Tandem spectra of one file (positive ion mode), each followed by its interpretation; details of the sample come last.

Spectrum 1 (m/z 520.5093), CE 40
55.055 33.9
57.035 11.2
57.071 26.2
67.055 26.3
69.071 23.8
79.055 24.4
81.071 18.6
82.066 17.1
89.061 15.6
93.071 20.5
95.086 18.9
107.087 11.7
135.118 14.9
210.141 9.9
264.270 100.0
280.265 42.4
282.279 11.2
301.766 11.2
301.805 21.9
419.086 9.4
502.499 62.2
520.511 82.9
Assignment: Lipid: Cer 18:1;O2/16:0 (C34H67NO3, [M+H-H2O]+). tR 0.3 min.
Peak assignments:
  m/z 55.055 C4H7+
  m/z 57.035 C3H5O+
  m/z 57.071 C4H9+
  m/z 67.055 C5H7+
  m/z 69.071 C5H9+
  m/z 79.055 C6H7+
  m/z 81.071 C6H9+
  m/z 82.066 C5H8N+
  m/z 93.071 C7H9+
  m/z 95.086 C7H11+
  m/z 107.087 C8H11+
  m/z 135.118 C10H15+
  m/z 264.270 C18H34N+
  m/z 280.265 C18H34NO+
  m/z 520.511 C34H66NO2+ (precursor)

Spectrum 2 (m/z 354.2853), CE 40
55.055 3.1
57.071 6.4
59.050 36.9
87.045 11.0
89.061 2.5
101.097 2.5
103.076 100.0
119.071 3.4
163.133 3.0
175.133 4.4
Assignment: Likely formula C17H36O6 ([M+NH4]+, ion C17H40NO6+). Likely class: Organooxygen compounds. (p = 0.95). tR 0.2 min.
Structure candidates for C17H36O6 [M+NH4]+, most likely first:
  0.38 CCCCOCCOCCOCOCCOCCOCCCC
  0.62 something else
Peak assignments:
  m/z 57.071 C4H9+
  m/z 59.050 C3H7O+
  m/z 87.045 C4H7O2+
  m/z 103.076 C5H11O2+

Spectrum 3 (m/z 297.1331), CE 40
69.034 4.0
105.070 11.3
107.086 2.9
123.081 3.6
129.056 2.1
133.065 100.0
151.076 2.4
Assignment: Ion formula C15H21O6+; adduct and structure open. (p = 0.96). tR 0.7 min.
Peak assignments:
  m/z 69.034 C4H5O+
  m/z 105.070 C8H9+
  m/z 133.065 C9H9O+

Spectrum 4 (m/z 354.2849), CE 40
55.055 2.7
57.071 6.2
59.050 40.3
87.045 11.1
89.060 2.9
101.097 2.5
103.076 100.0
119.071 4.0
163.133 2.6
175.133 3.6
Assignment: Likely formula C17H36O6 ([M+NH4]+, ion C17H40NO6+). Likely class: Organooxygen compounds. (p = 0.95). tR 0.7 min.
Structure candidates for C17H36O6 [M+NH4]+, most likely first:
  0.38 CCCCOCCOCCOCOCCOCCOCCCC
  0.62 something else
Peak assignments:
  m/z 57.071 C4H9+
  m/z 59.050 C3H7O+
  m/z 87.045 C4H7O2+
  m/z 103.076 C5H11O2+
  m/z 119.071 C5H11O3+

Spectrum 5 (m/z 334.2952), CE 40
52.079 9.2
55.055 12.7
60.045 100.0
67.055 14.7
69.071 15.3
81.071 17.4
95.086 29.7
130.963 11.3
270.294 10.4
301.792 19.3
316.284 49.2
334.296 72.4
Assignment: Likely formula C18H39NO4 ([M+H]+, ion C18H40NO4+). (p = 0.96). tR 0.8 min.
Peak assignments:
  m/z 55.055 C4H7+
  m/z 60.045 C2H6NO+
  m/z 67.055 C5H7+
  m/z 69.071 C5H9+
  m/z 81.071 C6H9+
  m/z 95.086 C7H11+
  m/z 334.296 C18H40NO4+ (precursor)

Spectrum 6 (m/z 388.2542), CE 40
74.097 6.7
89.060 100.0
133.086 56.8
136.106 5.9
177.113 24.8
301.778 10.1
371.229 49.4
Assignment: Best structure, with high confidence: Octaethylene glycol, OCCOCCOCCOCCOCCOCCOCCOCCO (C16H34O9, [M+NH4]+). Likely class: Organooxygen compounds. (p = 0.91). tR 0.4 min.
Structure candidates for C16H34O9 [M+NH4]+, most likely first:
  0.91 Octaethylene glycol, OCCOCCOCCOCCOCCOCCOCCOCCO
  0.09 something else
Peak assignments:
  m/z 89.060 C4H9O2+ (*CCOCCO)
  m/z 133.086 C6H13O3+ (*CCOCCOCCO)
  m/z 177.113 C8H17O4+ (*CCOCCOCCOCCO)
  m/z 371.229 C16H35O9+ (NH3 lost)

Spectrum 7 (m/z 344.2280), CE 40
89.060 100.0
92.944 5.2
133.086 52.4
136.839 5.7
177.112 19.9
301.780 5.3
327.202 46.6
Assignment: Best structure, with high confidence: heptaethylene glycol, OCCOCCOCCOCCOCCOCCOCCO (C14H30O8, [M+NH4]+). Likely class: Organooxygen compounds. (p = 0.95). tR 0.4 min.
Structure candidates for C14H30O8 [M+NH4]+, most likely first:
  0.95 heptaethylene glycol, OCCOCCOCCOCCOCCOCCOCCO
  0.05 something else
Peak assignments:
  m/z 89.060 C4H9O2+ (*CCOCCO)
  m/z 133.086 C6H13O3+ (*CCOCCOCCO)
  m/z 177.112 C8H17O4+ (*CCOCCOCCOCCO)

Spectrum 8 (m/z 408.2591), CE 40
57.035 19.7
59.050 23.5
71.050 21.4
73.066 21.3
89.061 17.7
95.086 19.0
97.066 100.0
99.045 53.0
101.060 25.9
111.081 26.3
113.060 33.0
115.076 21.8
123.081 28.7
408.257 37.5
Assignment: Tentative composition C19H38NO8+. (p = 0.81). tR 0.6 min.
Peak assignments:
  m/z 57.035 C3H5O+
  m/z 59.050 C3H7O+
  m/z 71.050 C4H7O+
  m/z 73.066 C4H9O+
  m/z 89.061 C4H9O2+
  m/z 95.086 C7H11+
  m/z 97.066 C6H9O+
  m/z 99.045 C5H7O2+
  m/z 101.060 C5H9O2+
  m/z 111.081 C7H11O+
  m/z 113.060 C6H9O2+
  m/z 115.076 C6H11O2+
  m/z 123.081 C8H11O+

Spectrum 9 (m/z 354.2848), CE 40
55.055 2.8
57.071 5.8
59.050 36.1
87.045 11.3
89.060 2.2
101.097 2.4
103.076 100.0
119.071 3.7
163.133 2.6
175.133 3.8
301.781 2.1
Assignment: Likely formula C17H36O6 ([M+NH4]+, ion C17H40NO6+). Likely class: Organooxygen compounds. (p = 0.95). tR 0.6 min.
Structure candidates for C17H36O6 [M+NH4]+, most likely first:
  0.38 CCCCOCCOCCOCOCCOCCOCCCC
  0.62 something else
Peak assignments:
  m/z 57.071 C4H9+
  m/z 59.050 C3H7O+
  m/z 87.045 C4H7O2+
  m/z 103.076 C5H11O2+

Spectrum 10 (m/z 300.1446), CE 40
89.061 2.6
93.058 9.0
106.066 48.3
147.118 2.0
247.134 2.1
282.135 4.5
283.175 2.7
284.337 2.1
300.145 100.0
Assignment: Formula only (level 4): C14H21NO6, [M+H]+. tR 0.4 min.
Peak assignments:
  m/z 89.061 C4H9O2+
  m/z 93.058 C6H7N+•
  m/z 106.066 C7H8N+
  m/z 147.118 C11H15+
  m/z 282.135 C14H20NO5+ (H2O lost)
  m/z 300.145 C14H22NO6+ (precursor)

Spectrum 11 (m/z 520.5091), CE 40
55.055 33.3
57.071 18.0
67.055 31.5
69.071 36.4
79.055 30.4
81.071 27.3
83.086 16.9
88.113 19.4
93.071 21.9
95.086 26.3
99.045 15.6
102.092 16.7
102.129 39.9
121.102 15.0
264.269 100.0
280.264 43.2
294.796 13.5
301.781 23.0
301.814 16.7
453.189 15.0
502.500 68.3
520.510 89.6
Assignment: Cer 18:1;O2/16:0, C34H67NO3, [M+H-H2O]+; ceramide by its class-specific fragments. tR 0.7 min.
Peak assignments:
  m/z 55.055 C4H7+
  m/z 57.071 C4H9+
  m/z 67.055 C5H7+
  m/z 69.071 C5H9+
  m/z 79.055 C6H7+
  m/z 81.071 C6H9+
  m/z 83.086 C6H11+
  m/z 88.113 C5H14N+
  m/z 93.071 C7H9+
  m/z 95.086 C7H11+
  m/z 99.045 C5H7O2+
  m/z 102.092 C5H12NO+
  m/z 102.129 C6H16N+
  m/z 121.102 C9H13+
  m/z 520.510 C34H66NO2+ (precursor)

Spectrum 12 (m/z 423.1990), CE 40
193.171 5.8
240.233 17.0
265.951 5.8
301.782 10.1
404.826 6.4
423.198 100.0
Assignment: Unknown. tR 0.7 min.

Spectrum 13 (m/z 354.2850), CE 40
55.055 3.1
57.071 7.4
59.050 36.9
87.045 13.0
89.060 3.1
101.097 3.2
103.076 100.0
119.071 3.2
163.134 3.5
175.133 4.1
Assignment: Likely formula C17H36O6 ([M+NH4]+, ion C17H40NO6+). Likely class: Organooxygen compounds. (p = 0.95). tR 0.8 min.
Structure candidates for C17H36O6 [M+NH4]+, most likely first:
  0.38 CCCCOCCOCCOCOCCOCCOCCCC
  0.62 something else
Peak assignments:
  m/z 57.071 C4H9+
  m/z 59.050 C3H7O+
  m/z 87.045 C4H7O2+
  m/z 103.076 C5H11O2+
  m/z 175.133 C9H19O3+

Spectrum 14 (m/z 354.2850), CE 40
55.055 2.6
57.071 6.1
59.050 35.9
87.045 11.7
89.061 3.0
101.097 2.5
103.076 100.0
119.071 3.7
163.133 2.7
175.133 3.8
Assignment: Likely formula C17H36O6 ([M+NH4]+, ion C17H40NO6+). Likely class: Organooxygen compounds. (p = 0.95). tR 0.3 min.
Structure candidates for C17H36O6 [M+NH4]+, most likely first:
  0.38 CCCCOCCOCCOCOCCOCCOCCCC
  0.62 something else
Peak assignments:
  m/z 57.071 C4H9+
  m/z 59.050 C3H7O+
  m/z 87.045 C4H7O2+
  m/z 103.076 C5H11O2+

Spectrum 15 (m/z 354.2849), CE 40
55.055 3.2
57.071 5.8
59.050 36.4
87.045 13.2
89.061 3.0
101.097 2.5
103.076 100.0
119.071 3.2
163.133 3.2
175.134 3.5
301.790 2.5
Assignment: Likely formula C17H36O6 ([M+NH4]+, ion C17H40NO6+). Likely class: Organooxygen compounds. (p = 0.95). tR 0.5 min.
Structure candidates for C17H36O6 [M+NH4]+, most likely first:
  0.38 CCCCOCCOCCOCOCCOCCOCCCC
  0.62 something else
Peak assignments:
  m/z 57.071 C4H9+
  m/z 59.050 C3H7O+
  m/z 87.045 C4H7O2+
  m/z 103.076 C5H11O2+

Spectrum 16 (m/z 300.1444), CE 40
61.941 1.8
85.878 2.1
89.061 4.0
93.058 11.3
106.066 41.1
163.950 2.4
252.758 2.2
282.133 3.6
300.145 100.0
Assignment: Best formula C14H21NO6 as [M+H]+; not identified further. tR 0.7 min.
Peak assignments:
  m/z 89.061 C4H9O2+
  m/z 93.058 C6H7N+•
  m/z 106.066 C7H8N+
  m/z 300.145 C14H22NO6+ (precursor)

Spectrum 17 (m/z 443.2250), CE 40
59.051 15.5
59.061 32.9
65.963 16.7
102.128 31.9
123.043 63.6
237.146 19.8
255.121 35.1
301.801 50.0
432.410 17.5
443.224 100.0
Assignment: No confident match or formula. tR 0.6 min.

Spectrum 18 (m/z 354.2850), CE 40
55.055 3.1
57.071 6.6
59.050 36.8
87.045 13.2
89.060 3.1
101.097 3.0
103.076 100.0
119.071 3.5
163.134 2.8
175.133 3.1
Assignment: Likely formula C17H36O6 ([M+NH4]+, ion C17H40NO6+). Likely class: Organooxygen compounds. (p = 0.95). tR 0.3 min.
Structure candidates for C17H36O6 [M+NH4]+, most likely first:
  0.38 CCCCOCCOCCOCOCCOCCOCCCC
  0.62 something else
Peak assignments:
  m/z 57.071 C4H9+
  m/z 59.050 C3H7O+
  m/z 87.045 C4H7O2+
  m/z 103.076 C5H11O2+

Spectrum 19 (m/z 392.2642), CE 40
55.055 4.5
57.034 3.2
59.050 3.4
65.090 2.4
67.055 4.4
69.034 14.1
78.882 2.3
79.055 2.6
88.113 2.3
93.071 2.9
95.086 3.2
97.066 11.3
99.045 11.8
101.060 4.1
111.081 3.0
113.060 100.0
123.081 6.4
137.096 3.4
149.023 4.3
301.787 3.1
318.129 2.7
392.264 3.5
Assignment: Ion formula C19H38NO7+; adduct and structure open. (p = 0.95). tR 0.6 min.
Structure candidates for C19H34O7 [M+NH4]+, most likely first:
  0.07 C=C(C)C(=O)OCCOCCOCCOCCOC(=O)CCCCCC
  0.04 C#CCOCCOCCOCCOCCOCCCC(=O)OC(C)(C)C
  0.89 something else
Peak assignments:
  m/z 55.055 C4H7+
  m/z 67.055 C5H7+
  m/z 69.034 C4H5O+
  m/z 97.066 C6H9O+
  m/z 99.045 C5H7O2+
  m/z 101.060 C5H9O2+
  m/z 113.060 C6H9O2+
  m/z 123.081 C8H11O+
  m/z 149.023 C8H5O3+
  m/z 392.264 C19H38NO7+ (precursor)

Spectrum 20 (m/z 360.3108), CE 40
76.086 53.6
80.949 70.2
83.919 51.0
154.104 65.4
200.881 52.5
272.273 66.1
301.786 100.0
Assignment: Unknown. tR 0.4 min.

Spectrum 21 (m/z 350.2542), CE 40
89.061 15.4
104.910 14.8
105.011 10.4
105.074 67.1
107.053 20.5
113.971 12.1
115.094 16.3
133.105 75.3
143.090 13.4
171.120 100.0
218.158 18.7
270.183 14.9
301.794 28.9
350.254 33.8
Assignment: No annotation. tR 0.3 min.

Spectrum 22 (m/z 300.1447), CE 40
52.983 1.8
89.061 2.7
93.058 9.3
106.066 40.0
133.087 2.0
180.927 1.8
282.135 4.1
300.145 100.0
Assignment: Level 4: C14H21NO6 | [M+H]+. tR 0.3 min.
Peak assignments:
  m/z 89.061 C4H9O2+
  m/z 93.058 C6H7N+•
  m/z 106.066 C7H8N+
  m/z 133.087 C6H13O3+
  m/z 282.135 C14H20NO5+ (H2O lost)
  m/z 300.145 C14H22NO6+ (precursor)

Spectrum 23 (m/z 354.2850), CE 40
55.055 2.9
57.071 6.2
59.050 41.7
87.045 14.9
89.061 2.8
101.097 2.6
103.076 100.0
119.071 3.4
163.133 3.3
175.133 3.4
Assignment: Likely formula C17H36O6 ([M+NH4]+, ion C17H40NO6+). Likely class: Organooxygen compounds. (p = 0.95). tR 0.6 min.
Structure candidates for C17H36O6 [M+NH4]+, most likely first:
  0.38 CCCCOCCOCCOCOCCOCCOCCCC
  0.62 something else
Peak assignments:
  m/z 57.071 C4H9+
  m/z 59.050 C3H7O+
  m/z 87.045 C4H7O2+
  m/z 103.076 C5H11O2+

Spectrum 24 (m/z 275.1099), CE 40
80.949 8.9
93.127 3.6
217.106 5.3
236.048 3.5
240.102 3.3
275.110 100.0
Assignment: Unknown. tR 0.4 min.

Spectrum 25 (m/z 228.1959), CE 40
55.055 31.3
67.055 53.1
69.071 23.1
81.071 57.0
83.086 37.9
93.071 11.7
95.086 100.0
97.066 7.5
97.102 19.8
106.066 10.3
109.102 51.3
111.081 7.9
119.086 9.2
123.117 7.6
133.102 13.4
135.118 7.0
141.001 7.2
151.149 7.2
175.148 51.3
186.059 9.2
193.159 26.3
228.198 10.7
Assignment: Ion formula C13H26NO2+; adduct and structure open. (p = 1.00). tR 0.6 min.
Peak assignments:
  m/z 55.055 C4H7+
  m/z 67.055 C5H7+
  m/z 69.071 C5H9+
  m/z 81.071 C6H9+
  m/z 83.086 C6H11+
  m/z 93.071 C7H9+
  m/z 95.086 C7H11+
  m/z 97.066 C6H9O+
  m/z 97.102 C7H13+
  m/z 106.066 C7H8N+
  m/z 109.102 C8H13+
  m/z 111.081 C7H11O+
  m/z 119.086 C9H11+
  m/z 123.117 C9H15+
  m/z 133.102 C10H13+ (C3H13NO2 lost)
  m/z 135.118 C10H15+ (C3H11NO2 lost)
  m/z 151.149 C11H19+ (C2H7NO2 lost)
  m/z 175.148 C13H19+ (2 H2O + NH3 lost)
  m/z 193.159 C13H21O+ (H2O + NH3 lost)
  m/z 228.198 C13H26NO2+ (precursor)

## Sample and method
Organism or sample type: Homo sapiens; Rickettsia parkeri
Mass spectrometer: Thermo Q Exactive HF hybrid Orbitrap
Study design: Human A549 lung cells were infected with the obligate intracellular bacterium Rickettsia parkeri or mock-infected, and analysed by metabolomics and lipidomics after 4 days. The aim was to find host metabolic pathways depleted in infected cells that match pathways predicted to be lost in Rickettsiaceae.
Time: 4 days
Material: A549 cells
Treatment: Rickettsia parkeri infection
Strain: A549
Title: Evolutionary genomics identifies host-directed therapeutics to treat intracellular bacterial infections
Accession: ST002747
